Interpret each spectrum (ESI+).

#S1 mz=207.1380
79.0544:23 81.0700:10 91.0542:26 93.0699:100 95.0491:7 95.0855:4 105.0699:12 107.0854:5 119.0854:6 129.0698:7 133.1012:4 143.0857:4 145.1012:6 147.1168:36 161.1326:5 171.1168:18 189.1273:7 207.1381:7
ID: Composition C13H19O2+; not identified further. It comes off at 3.5 min.
Peak formulas, by exact mass: m/z 79.0544 C6H7+ | m/z 81.0700 C6H9+ | m/z 91.0542 C7H7+ | m/z 93.0699 C7H9+ | m/z 95.0491 C6H7O+ | m/z 105.0699 C8H9+ | m/z 107.0854 C8H11+ | m/z 119.0854 C9H11+ (loss of C4H8O2) | m/z 129.0698 C10H9+ (loss of C3H10O2) | m/z 145.1012 C11H13+ (loss of C2H6O2) | m/z 147.1168 C11H15+ (loss of C2H4O2) | m/z 161.1326 C12H17+ (loss of CH2O2) | m/z 171.1168 C13H15+ (loss of 2 H2O) | m/z 189.1273 C13H17O+ (loss of H2O) | m/z 207.1381 C13H19O2+ precursor

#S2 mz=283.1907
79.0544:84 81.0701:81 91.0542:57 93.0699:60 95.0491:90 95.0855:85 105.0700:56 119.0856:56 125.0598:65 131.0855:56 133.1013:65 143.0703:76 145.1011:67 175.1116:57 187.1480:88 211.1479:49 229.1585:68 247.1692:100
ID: Likely formula C16H26O4 ([M+H]+, ion C16H27O4+). It comes off at 3.6 min.
Peak formulas, by exact mass: m/z 79.0544 C6H7+ | m/z 81.0701 C6H9+ | m/z 91.0542 C7H7+ | m/z 93.0699 C7H9+ | m/z 95.0491 C6H7O+ | m/z 95.0855 C7H11+ | m/z 105.0700 C8H9+ | m/z 119.0856 C9H11+ | m/z 125.0598 C7H9O2+ | m/z 131.0855 C10H11+ | m/z 133.1013 C10H13+ | m/z 143.0703 C7H11O3+ | m/z 145.1011 C11H13+ | m/z 187.1480 C14H19+ (loss of C2H8O4) | m/z 211.1479 C16H19+ (loss of H8O4) | m/z 229.1585 C16H21O+ (loss of 3 H2O) | m/z 247.1692 C16H23O2+ (loss of 2 H2O)

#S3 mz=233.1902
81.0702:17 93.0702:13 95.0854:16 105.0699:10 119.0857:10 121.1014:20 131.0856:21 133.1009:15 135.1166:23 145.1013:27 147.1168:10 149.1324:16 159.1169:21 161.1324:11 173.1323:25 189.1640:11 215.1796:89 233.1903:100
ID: Composition C16H25O+; not identified further. It comes off at 3.7 min.
Peak formulas, by exact mass: m/z 81.0702 C6H9+ | m/z 93.0702 C7H9+ | m/z 95.0854 C7H11+ | m/z 105.0699 C8H9+ | m/z 119.0857 C9H11+ | m/z 131.0856 C10H11+ | m/z 133.1009 C10H13+ | m/z 135.1166 C10H15+ (loss of C6H10O) | m/z 145.1013 C11H13+ (loss of C5H12O) | m/z 147.1168 C11H15+ (loss of C5H10O) | m/z 149.1324 C11H17+ (loss of C5H8O) | m/z 159.1169 C12H15+ (loss of C4H10O) | m/z 161.1324 C12H17+ (loss of C4H8O) | m/z 173.1323 C13H17+ (loss of C3H8O) | m/z 189.1640 C14H21+ (loss of C2H4O) | m/z 215.1796 C16H23+ (loss of H2O) | m/z 233.1903 C16H25O+ precursor

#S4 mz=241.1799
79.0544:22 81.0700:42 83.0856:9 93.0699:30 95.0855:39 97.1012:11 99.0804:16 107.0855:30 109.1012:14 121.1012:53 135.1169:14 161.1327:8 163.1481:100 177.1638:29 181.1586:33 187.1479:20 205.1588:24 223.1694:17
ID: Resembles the [M+H]+ spectrum of FA 12:1;O (m/z 215.1642); the precursor differs by +C2H2. That gives C14H24O3 ([M+H]+). Treat the relationship as a lead only. It comes off at 3.7 min.
Peak formulas, by exact mass: m/z 79.0544 C6H7+ | m/z 81.0700 C6H9+ | m/z 83.0856 C6H11+ | m/z 93.0699 C7H9+ | m/z 95.0855 C7H11+ | m/z 97.1012 C7H13+ | m/z 99.0804 C6H11O+ | m/z 107.0855 C8H11+ | m/z 109.1012 C8H13+ | m/z 135.1169 C10H15+ | m/z 161.1327 C12H17+ (loss of C2H8O3) | m/z 163.1481 C12H19+ (loss of C2H6O3) | m/z 181.1586 C12H21O+ (loss of C2H4O2) | m/z 187.1479 C14H19+ (loss of 3 H2O) | m/z 205.1588 C14H21O+ (loss of 2 H2O) | m/z 223.1694 C14H23O2+ (loss of H2O)

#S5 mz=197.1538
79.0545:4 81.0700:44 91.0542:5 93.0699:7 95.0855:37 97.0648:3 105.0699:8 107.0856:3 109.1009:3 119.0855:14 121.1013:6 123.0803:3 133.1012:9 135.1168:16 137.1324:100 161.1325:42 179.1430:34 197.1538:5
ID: Composition C12H21O2+; not identified further. It comes off at 3.8 min.
Peak formulas, by exact mass: m/z 81.0700 C6H9+ | m/z 91.0542 C7H7+ | m/z 93.0699 C7H9+ | m/z 95.0855 C7H11+ | m/z 105.0699 C8H9+ (loss of C4H12O2) | m/z 119.0855 C9H11+ (loss of C3H10O2) | m/z 133.1012 C10H13+ (loss of C2H8O2) | m/z 135.1168 C10H15+ (loss of C2H6O2) | m/z 137.1324 C10H17+ (loss of C2H4O2) | m/z 161.1325 C12H17+ (loss of 2 H2O) | m/z 179.1430 C12H19O+ (loss of H2O) | m/z 197.1538 C12H21O2+ precursor

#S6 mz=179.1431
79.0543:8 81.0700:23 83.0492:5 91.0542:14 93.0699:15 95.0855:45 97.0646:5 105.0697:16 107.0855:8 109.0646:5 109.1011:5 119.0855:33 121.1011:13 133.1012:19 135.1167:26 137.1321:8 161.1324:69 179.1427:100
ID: Level 3: related to the [M+H-2H2O]+ ion of 10-Hydroxydecanoic acid, O=C(O)CCCCCCCCCO, with +C2H2 (+26.0157 Da). Ion formula C12H19O+. Most simply C2H2 more (two carbons and a double bond), position undetermined. The link is tentative. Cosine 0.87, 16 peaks. May be an in-source fragment of S5. It comes off at 3.8 min.
Peak formulas, by exact mass: m/z 79.0543 C6H7+ | m/z 81.0700 C6H9+ (loss of C6H10O) | m/z 83.0492 C5H7O+ (loss of C7H12) | m/z 91.0542 C7H7+ (loss of C5H12O) | m/z 93.0699 C7H9+ (loss of C5H10O) | m/z 95.0855 C7H11+ (loss of C5H8O) | m/z 97.0646 C6H9O+ (loss of C6H10) | m/z 105.0697 C8H9+ (loss of C4H10O) | m/z 107.0855 C8H11+ (loss of C4H8O) | m/z 109.0646 C7H9O+ (loss of C5H10) | m/z 109.1011 C8H13+ (loss of C4H6O) | m/z 119.0855 C9H11+ (loss of C3H8O) | m/z 133.1012 C10H13+ (loss of C2H6O) | m/z 135.1167 C10H15+ (loss of C2H4O) | m/z 137.1321 C10H17+ (loss of C2H2O) | m/z 161.1324 C12H17+ (loss of H2O) | m/z 179.1427 C12H19O+ precursor

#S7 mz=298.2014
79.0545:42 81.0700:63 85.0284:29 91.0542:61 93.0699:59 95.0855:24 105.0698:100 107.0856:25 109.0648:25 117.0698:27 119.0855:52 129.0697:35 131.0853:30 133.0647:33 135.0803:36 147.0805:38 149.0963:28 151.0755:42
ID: Composition C16H28NO4+; not identified further. It comes off at 3.9 min.
Peak formulas, by exact mass: m/z 79.0545 C6H7+ | m/z 81.0700 C6H9+ | m/z 85.0284 C4H5O2+ | m/z 91.0542 C7H7+ | m/z 93.0699 C7H9+ | m/z 95.0855 C7H11+ | m/z 105.0698 C8H9+ | m/z 107.0856 C8H11+ | m/z 109.0648 C7H9O+ | m/z 117.0698 C9H9+ | m/z 119.0855 C9H11+ | m/z 129.0697 C10H9+ | m/z 131.0853 C10H11+ | m/z 133.0647 C9H9O+ | m/z 135.0803 C9H11O+ | m/z 147.0805 C10H11O+ | m/z 149.0963 C10H13O+ | m/z 151.0755 C9H11O2+

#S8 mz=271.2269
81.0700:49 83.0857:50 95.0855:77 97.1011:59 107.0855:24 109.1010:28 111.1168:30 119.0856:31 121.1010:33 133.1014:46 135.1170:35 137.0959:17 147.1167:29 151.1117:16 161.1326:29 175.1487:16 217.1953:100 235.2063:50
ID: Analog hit: 12-Hydroxy lauric acid | O=C(O)CCCCCCCCCCCO | [M+H]+ | delta +54.0470 | +C4H6. Ion C16H31O3+, neutral C16H30O3. The formula is firmer than the structure. It comes off at 3.9 min.
Peak formulas, by exact mass: m/z 81.0700 C6H9+ | m/z 83.0857 C6H11+ | m/z 95.0855 C7H11+ | m/z 97.1011 C7H13+ | m/z 107.0855 C8H11+ | m/z 109.1010 C8H13+ | m/z 111.1168 C8H15+ | m/z 133.1014 C10H13+ | m/z 135.1170 C10H15+ | m/z 137.0959 C9H13O+ | m/z 147.1167 C11H15+ | m/z 175.1487 C13H19+ (loss of C3H12O3) | m/z 217.1953 C16H25+ (loss of 3 H2O) | m/z 235.2063 C16H27O+ (loss of 2 H2O)

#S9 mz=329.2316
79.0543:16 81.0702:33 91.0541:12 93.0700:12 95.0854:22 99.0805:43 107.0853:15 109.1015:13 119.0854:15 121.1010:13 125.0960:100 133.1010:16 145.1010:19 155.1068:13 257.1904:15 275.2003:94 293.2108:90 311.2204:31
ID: Composition C18H33O5+; not identified further. It comes off at 4.1 min.
Peak formulas, by exact mass: m/z 79.0543 C6H7+ | m/z 81.0702 C6H9+ | m/z 91.0541 C7H7+ | m/z 93.0700 C7H9+ | m/z 95.0854 C7H11+ | m/z 99.0805 C6H11O+ | m/z 107.0853 C8H11+ | m/z 109.1015 C8H13+ | m/z 119.0854 C9H11+ | m/z 125.0960 C8H13O+ | m/z 133.1010 C10H13+ | m/z 145.1010 C11H13+ | m/z 155.1068 C9H15O2+ | m/z 257.1904 C18H25O+ (loss of H8O4) | m/z 275.2003 C18H27O2+ (loss of 3 H2O) | m/z 293.2108 C18H29O3+ (loss of 2 H2O)

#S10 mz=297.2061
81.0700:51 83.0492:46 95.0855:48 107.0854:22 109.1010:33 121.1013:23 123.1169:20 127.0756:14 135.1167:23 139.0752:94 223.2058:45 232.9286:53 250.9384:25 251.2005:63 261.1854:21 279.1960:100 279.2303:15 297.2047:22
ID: Composition C17H29O4+; not identified further. It comes off at 4.2 min.
Peak formulas, by exact mass: m/z 81.0700 C6H9+ | m/z 83.0492 C5H7O+ | m/z 95.0855 C7H11+ | m/z 107.0854 C8H11+ | m/z 109.1010 C8H13+ | m/z 123.1169 C9H15+ | m/z 127.0756 C7H11O2+ | m/z 135.1167 C10H15+ | m/z 139.0752 C8H11O2+ | m/z 223.2058 C15H27O+ (loss of C2H2O3) | m/z 251.2005 C16H27O2+ (loss of CH2O2) | m/z 261.1854 C17H25O2+ (loss of 2 H2O) | m/z 279.1960 C17H27O3+ (loss of H2O) | m/z 297.2047 C17H29O4+ precursor

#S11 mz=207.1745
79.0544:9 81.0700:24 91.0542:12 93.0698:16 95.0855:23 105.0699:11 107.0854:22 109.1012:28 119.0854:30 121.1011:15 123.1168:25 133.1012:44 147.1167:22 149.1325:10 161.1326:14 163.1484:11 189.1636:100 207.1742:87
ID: Composition C14H23O+; not identified further. It comes off at 4.3 min.
Peak formulas, by exact mass: m/z 79.0544 C6H7+ | m/z 81.0700 C6H9+ | m/z 91.0542 C7H7+ | m/z 93.0698 C7H9+ | m/z 95.0855 C7H11+ | m/z 105.0699 C8H9+ | m/z 107.0854 C8H11+ | m/z 109.1012 C8H13+ (loss of C6H10O) | m/z 119.0854 C9H11+ (loss of C5H12O) | m/z 123.1168 C9H15+ (loss of C5H8O) | m/z 133.1012 C10H13+ (loss of C4H10O) | m/z 147.1167 C11H15+ (loss of C3H8O) | m/z 149.1325 C11H17+ (loss of C3H6O) | m/z 161.1326 C12H17+ (loss of C2H6O) | m/z 163.1484 C12H19+ (loss of C2H4O) | m/z 189.1636 C14H21+ (loss of H2O) | m/z 207.1742 C14H23O+ precursor

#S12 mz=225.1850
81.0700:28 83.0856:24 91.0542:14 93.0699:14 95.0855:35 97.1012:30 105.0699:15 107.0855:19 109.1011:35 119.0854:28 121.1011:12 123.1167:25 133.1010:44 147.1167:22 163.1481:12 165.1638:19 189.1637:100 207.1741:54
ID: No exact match. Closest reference: 12-Hydroxy lauric acid, O=C(O)CCCCCCCCCCCO ([M+H-H2O]+ 199.1693), shifted by +26.0157 (+C2H2). That gives C14H25O2+. Probably C2H2 more (two carbons and a double bond); the site is not known. The scaffold is a hypothesis. It comes off at 4.3 min.
Peak formulas, by exact mass: m/z 81.0700 C6H9+ | m/z 83.0856 C6H11+ | m/z 91.0542 C7H7+ | m/z 93.0699 C7H9+ | m/z 95.0855 C7H11+ | m/z 97.1012 C7H13+ | m/z 105.0699 C8H9+ | m/z 107.0855 C8H11+ | m/z 109.1011 C8H13+ | m/z 119.0854 C9H11+ | m/z 123.1167 C9H15+ | m/z 147.1167 C11H15+ (loss of C3H10O2) | m/z 163.1481 C12H19+ (loss of C2H6O2) | m/z 165.1638 C12H21+ (loss of C2H4O2) | m/z 189.1637 C14H21+ (loss of 2 H2O) | m/z 207.1741 C14H23O+ (loss of H2O)

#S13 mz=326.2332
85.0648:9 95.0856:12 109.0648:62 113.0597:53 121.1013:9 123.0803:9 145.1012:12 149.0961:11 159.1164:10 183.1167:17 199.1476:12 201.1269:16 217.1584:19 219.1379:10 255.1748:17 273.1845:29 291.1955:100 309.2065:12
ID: Likely formula C18H28O4 ([M+NH4]+, ion C18H32NO4+). It comes off at 4.3 min.
Structure candidates for C18H28O4 [M+NH4]+, most likely first: 8-[2-oxo-5-[(E)-3-oxopent-1-enyl]cyclopentyl]octanoic acid, CCC(=O)C=CC1CCC(=O)C1CCCCCCCC(=O)O: 18% | 3-(3,6-dioxooctyl)cyclodecane-1,6-dione, CCC(=O)CCC(=O)CCC1CCC(=O)CCCCC(=O)C1: 6% | other: 76%
Peak formulas, by exact mass: m/z 85.0648 C5H9O+ | m/z 95.0856 C7H11+ | m/z 109.0648 C7H9O+ | m/z 113.0597 C6H9O2+ | m/z 123.0803 C8H11O+ | m/z 145.1012 C11H13+ | m/z 149.0961 C10H13O+ | m/z 159.1164 C12H15+ | m/z 199.1476 C15H19+ | m/z 217.1584 C15H21O+ | m/z 255.1748 C18H23O+ (loss of H9NO3) | m/z 273.1845 C18H25O2+ (loss of 2 H2O + NH3) | m/z 291.1955 C18H27O3+ (loss of H2O + NH3) | m/z 309.2065 C18H29O4+ (loss of NH3)

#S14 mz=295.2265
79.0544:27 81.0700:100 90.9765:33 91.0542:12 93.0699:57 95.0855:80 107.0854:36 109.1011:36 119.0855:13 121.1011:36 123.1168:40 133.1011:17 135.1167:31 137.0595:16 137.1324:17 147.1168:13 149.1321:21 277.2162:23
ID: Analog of FA 18:4; mass difference +18.0106, +H2O. Ion formula C18H31O3+. The scaffold is a hypothesis. It comes off at 4.7 min.
Peak formulas, by exact mass: m/z 79.0544 C6H7+ | m/z 81.0700 C6H9+ | m/z 91.0542 C7H7+ | m/z 93.0699 C7H9+ | m/z 95.0855 C7H11+ | m/z 107.0854 C8H11+ | m/z 109.1011 C8H13+ | m/z 119.0855 C9H11+ | m/z 123.1168 C9H15+ | m/z 133.1011 C10H13+ | m/z 135.1167 C10H15+ | m/z 147.1168 C11H15+ | m/z 149.1321 C11H17+ | m/z 277.2162 C18H29O2+ (loss of H2O)

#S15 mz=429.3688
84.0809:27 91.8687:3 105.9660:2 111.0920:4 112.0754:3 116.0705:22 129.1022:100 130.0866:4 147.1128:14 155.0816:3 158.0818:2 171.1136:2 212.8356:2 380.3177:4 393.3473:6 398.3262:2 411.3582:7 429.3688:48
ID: Level 3: related to the [M+H]+ ion of a known compound, CCCCCCCCCCCCCCC(=O)NC(CCCCN)C(=O)O, with +C3H6O (+58.0419 Da). Ion C24H49N2O4+, neutral C24H48N2O4. The formula is firmer than the structure. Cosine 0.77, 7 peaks. It comes off at 4.8 min.
Peak formulas, by exact mass: m/z 84.0809 C5H10N+ | m/z 112.0754 C6H10NO+ | m/z 129.1022 C6H13N2O+ | m/z 130.0866 C6H12NO2+ | m/z 147.1128 C6H15N2O2+ | m/z 393.3473 C24H45N2O2+ (loss of 2 H2O) | m/z 411.3582 C24H47N2O3+ (loss of H2O) | m/z 429.3688 C24H49N2O4+ precursor

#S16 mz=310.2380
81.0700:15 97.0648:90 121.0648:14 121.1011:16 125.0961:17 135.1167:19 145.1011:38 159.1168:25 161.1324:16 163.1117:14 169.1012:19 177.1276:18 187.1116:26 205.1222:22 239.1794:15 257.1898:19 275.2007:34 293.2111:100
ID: Composition C18H32NO3+; not identified further. It comes off at 4.9 min.
Peak formulas, by exact mass: m/z 81.0700 C6H9+ | m/z 97.0648 C6H9O+ | m/z 121.0648 C8H9O+ | m/z 125.0961 C8H13O+ | m/z 135.1167 C10H15+ | m/z 145.1011 C11H13+ | m/z 159.1168 C12H15+ | m/z 161.1324 C12H17+ | m/z 163.1117 C11H15O+ | m/z 169.1012 C13H13+ | m/z 177.1276 C12H17O+ | m/z 239.1794 C18H23+ (loss of H9NO3) | m/z 257.1898 C18H25O+ (loss of 2 H2O + NH3) | m/z 275.2007 C18H27O2+ (loss of H2O + NH3) | m/z 293.2111 C18H29O3+ (loss of NH3)

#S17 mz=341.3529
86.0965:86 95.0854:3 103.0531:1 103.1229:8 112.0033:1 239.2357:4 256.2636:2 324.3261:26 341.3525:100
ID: Likely formula C21H44N2O ([M+H]+, ion C21H45N2O+). Likely class: Fatty Acyls. It comes off at 4.9 min.
Structure candidates for C21H44N2O [M+H]+, most likely first: N-(5-aminopentyl)hexadecanamide, CCCCCCCCCCCCCCCC(=O)NCCCCCN (in silico): 11% | other: 89%
Peak formulas, by exact mass: m/z 86.0965 C5H12N+ | m/z 103.1229 C5H15N2+ | m/z 324.3261 C21H42NO+ (loss of NH3) | m/z 341.3525 C21H45N2O+ precursor

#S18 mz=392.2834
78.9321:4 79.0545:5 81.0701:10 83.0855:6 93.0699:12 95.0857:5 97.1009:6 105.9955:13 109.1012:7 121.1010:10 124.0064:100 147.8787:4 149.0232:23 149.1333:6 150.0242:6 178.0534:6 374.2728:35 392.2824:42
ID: Formula only (level 4): C20H41NO4S, [M+H]+. It comes off at 4.9 min.
Peak formulas, by exact mass: m/z 79.0545 C6H7+ | m/z 81.0701 C6H9+ | m/z 83.0855 C6H11+ | m/z 93.0699 C7H9+ | m/z 95.0857 C7H11+ | m/z 97.1009 C7H13+ | m/z 105.9955 C2H4NO2S+ | m/z 109.1012 C8H13+ | m/z 124.0064 C2H6NO3S+ | m/z 149.1333 C11H17+ | m/z 178.0534 C6H12NO3S+ | m/z 374.2728 C20H40NO3S+ (loss of H2O) | m/z 392.2824 C20H42NO4S+ precursor

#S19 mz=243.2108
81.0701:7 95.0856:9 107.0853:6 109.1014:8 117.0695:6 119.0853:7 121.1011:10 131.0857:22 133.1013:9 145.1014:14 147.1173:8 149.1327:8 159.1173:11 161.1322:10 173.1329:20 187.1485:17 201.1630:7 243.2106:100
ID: Composition C18H27+; not identified further. It comes off at 5.0 min.
Peak formulas, by exact mass: m/z 81.0701 C6H9+ | m/z 95.0856 C7H11+ | m/z 107.0853 C8H11+ | m/z 109.1014 C8H13+ | m/z 117.0695 C9H9+ | m/z 119.0853 C9H11+ | m/z 131.0857 C10H11+ | m/z 133.1013 C10H13+ | m/z 145.1014 C11H13+ (loss of C7H14) | m/z 147.1173 C11H15+ (loss of C7H12) | m/z 149.1327 C11H17+ (loss of C7H10) | m/z 159.1173 C12H15+ (loss of C6H12) | m/z 161.1322 C12H17+ (loss of C6H10) | m/z 173.1329 C13H17+ (loss of C5H10) | m/z 187.1485 C14H19+ (loss of C4H8) | m/z 201.1630 C15H21+ (loss of C3H6) | m/z 243.2106 C18H27+ precursor

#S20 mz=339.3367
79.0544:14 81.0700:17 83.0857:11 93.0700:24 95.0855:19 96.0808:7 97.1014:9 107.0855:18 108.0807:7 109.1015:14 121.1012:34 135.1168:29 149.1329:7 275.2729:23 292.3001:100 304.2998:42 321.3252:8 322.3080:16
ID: Likely formula C21H42N2O ([M+H]+, ion C21H43N2O+). It comes off at 5.0 min.
Peak formulas, by exact mass: m/z 79.0544 C6H7+ | m/z 81.0700 C6H9+ | m/z 83.0857 C6H11+ | m/z 93.0700 C7H9+ | m/z 95.0855 C7H11+ | m/z 96.0808 C6H10N+ | m/z 97.1014 C7H13+ | m/z 107.0855 C8H11+ | m/z 108.0807 C7H10N+ | m/z 109.1015 C8H13+ | m/z 135.1168 C10H15+ | m/z 149.1329 C11H17+ | m/z 275.2729 C20H35+ (loss of CH8N2O) | m/z 292.3001 C20H38N+ (loss of CH5NO) | m/z 304.2998 C21H38N+ (loss of H2O + NH3)

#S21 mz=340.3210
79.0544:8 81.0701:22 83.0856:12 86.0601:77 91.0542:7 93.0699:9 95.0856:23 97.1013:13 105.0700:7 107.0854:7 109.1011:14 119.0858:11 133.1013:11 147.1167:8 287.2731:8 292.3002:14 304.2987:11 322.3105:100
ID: Likely formula C21H41NO2 ([M+H]+, ion C21H42NO2+). It comes off at 5.1 min.
Peak formulas, by exact mass: m/z 79.0544 C6H7+ | m/z 81.0701 C6H9+ | m/z 83.0856 C6H11+ | m/z 86.0601 C4H8NO+ | m/z 91.0542 C7H7+ | m/z 93.0699 C7H9+ | m/z 95.0856 C7H11+ | m/z 97.1013 C7H13+ | m/z 105.0700 C8H9+ | m/z 107.0854 C8H11+ | m/z 109.1011 C8H13+ | m/z 119.0858 C9H11+ | m/z 133.1013 C10H13+ | m/z 147.1167 C11H15+ | m/z 287.2731 C21H35+ (loss of 2 H2O + NH3) | m/z 292.3002 C20H38N+ (loss of CH4O2) | m/z 322.3105 C21H40NO+ (loss of H2O)

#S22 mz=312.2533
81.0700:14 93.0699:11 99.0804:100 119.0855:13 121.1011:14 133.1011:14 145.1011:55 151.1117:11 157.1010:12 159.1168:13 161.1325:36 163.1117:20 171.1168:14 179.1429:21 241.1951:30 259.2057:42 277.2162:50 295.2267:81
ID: Composition C18H34NO3+; not identified further. It comes off at 5.2 min.
Peak formulas, by exact mass: m/z 81.0700 C6H9+ | m/z 93.0699 C7H9+ | m/z 99.0804 C6H11O+ | m/z 119.0855 C9H11+ | m/z 133.1011 C10H13+ | m/z 145.1011 C11H13+ | m/z 151.1117 C10H15O+ | m/z 157.1010 C12H13+ | m/z 159.1168 C12H15+ | m/z 161.1325 C12H17+ | m/z 163.1117 C11H15O+ | m/z 171.1168 C13H15+ | m/z 179.1429 C12H19O+ | m/z 241.1951 C18H25+ (loss of H9NO3) | m/z 259.2057 C18H27O+ (loss of 2 H2O + NH3) | m/z 277.2162 C18H29O2+ (loss of H2O + NH3) | m/z 295.2267 C18H31O3+ (loss of NH3)

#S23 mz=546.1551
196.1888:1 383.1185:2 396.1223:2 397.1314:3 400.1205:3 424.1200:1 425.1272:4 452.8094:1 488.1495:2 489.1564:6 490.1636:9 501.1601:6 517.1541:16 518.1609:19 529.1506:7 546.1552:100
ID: Unknown. It comes off at 5.7 min.

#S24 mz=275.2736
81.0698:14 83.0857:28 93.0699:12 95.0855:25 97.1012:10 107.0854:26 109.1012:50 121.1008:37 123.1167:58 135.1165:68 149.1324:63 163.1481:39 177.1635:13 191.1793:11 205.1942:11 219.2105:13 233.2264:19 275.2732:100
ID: Composition C20H35+; not identified further. Likely class: Unsaturated hydrocarbons. It comes off at 5.7 min.
Peak formulas, by exact mass: m/z 81.0698 C6H9+ | m/z 83.0857 C6H11+ | m/z 93.0699 C7H9+ | m/z 95.0855 C7H11+ | m/z 97.1012 C7H13+ | m/z 107.0854 C8H11+ | m/z 109.1012 C8H13+ | m/z 123.1167 C9H15+ | m/z 135.1165 C10H15+ | m/z 149.1324 C11H17+ | m/z 163.1481 C12H19+ | m/z 177.1635 C13H21+ (loss of C7H14) | m/z 191.1793 C14H23+ (loss of C6H12) | m/z 205.1942 C15H25+ (loss of C5H10) | m/z 219.2105 C16H27+ (loss of C4H8) | m/z 233.2264 C17H29+ (loss of C3H6) | m/z 275.2732 C20H35+ precursor

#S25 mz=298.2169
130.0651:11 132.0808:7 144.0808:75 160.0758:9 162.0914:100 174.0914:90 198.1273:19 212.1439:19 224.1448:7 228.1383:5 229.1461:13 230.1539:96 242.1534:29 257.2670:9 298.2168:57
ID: Likely formula C20H27NO ([M+H]+, ion C20H28NO+). It comes off at 6.6 min.
Peak formulas, by exact mass: m/z 130.0651 C9H8N+ | m/z 132.0808 C9H10N+ | m/z 144.0808 C10H10N+ | m/z 160.0758 C10H10NO+ | m/z 162.0914 C10H12NO+ | m/z 174.0914 C11H12NO+ | m/z 198.1273 C14H16N+ | m/z 212.1439 C15H18N+ (loss of C5H10O) | m/z 228.1383 C15H18NO+ (loss of C5H10) | m/z 229.1461 C15H19NO+• | m/z 230.1539 C15H20NO+ (loss of C5H8) | m/z 242.1534 C16H20NO+ (loss of C4H8) | m/z 298.2168 C20H28NO+ precursor

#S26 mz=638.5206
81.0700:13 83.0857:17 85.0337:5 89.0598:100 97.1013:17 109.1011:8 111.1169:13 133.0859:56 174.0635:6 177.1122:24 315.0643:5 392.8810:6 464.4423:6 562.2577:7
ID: Likely formula C34H68O9 ([M+NH4]+, ion C34H72NO9+). Likely class: Organooxygen compounds. It comes off at 8.2 min.
Structure candidates for C34H68O9 [M+NH4]+, most likely first: CCCCCCCCC=CCCCCCCCCOCCOCCOCCOCCOCCOCCOCCOCCO: 53% | CCCCCCCCC=CCCCCCCCCC(O)COCCOCCOCCOCCOCCOCCOCCO: 6% | other: 41%
Peak formulas, by exact mass: m/z 81.0700 C6H9+ | m/z 83.0857 C6H11+ | m/z 97.1013 C7H13+ | m/z 109.1011 C8H13+ | m/z 111.1169 C8H15+

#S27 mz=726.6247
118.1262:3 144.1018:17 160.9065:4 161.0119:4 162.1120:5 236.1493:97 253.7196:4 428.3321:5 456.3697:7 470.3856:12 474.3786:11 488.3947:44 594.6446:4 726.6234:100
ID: DGTS 33:0, C43H83NO7, [M+H]+; DGTS or DGTA betaine lipid by its class-specific fragments. It comes off at 8.9 min.
Peak formulas, by exact mass: m/z 144.1018 C7H14NO2+ | m/z 162.1120 C7H16NO3+ | m/z 236.1493 C10H22NO5+ | m/z 456.3697 C26H50NO5+ | m/z 470.3856 C27H52NO5+ | m/z 474.3786 C26H52NO6+ | m/z 488.3947 C27H54NO6+ | m/z 726.6234 C43H84NO7+ precursor

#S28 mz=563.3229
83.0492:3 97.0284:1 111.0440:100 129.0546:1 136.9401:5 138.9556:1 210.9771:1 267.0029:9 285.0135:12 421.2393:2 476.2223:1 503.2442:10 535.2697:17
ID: No confident match or formula. It comes off at 9.0 min.

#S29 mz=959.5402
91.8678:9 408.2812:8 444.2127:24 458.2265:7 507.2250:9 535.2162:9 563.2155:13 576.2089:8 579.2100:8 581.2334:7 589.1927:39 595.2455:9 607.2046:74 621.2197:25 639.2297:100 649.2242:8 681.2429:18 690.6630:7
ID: No annotation. It comes off at 9.0 min.

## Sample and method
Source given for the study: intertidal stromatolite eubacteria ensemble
Mass spectrometer: Q Exactive
Preparation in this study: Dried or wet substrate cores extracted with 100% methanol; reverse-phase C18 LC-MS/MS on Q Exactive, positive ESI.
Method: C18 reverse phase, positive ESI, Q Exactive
Setting: Lower of pool
Time: day 2
Core depth: middle
Material: stromatolite substrate core
Extract: methanol (100%)
Study: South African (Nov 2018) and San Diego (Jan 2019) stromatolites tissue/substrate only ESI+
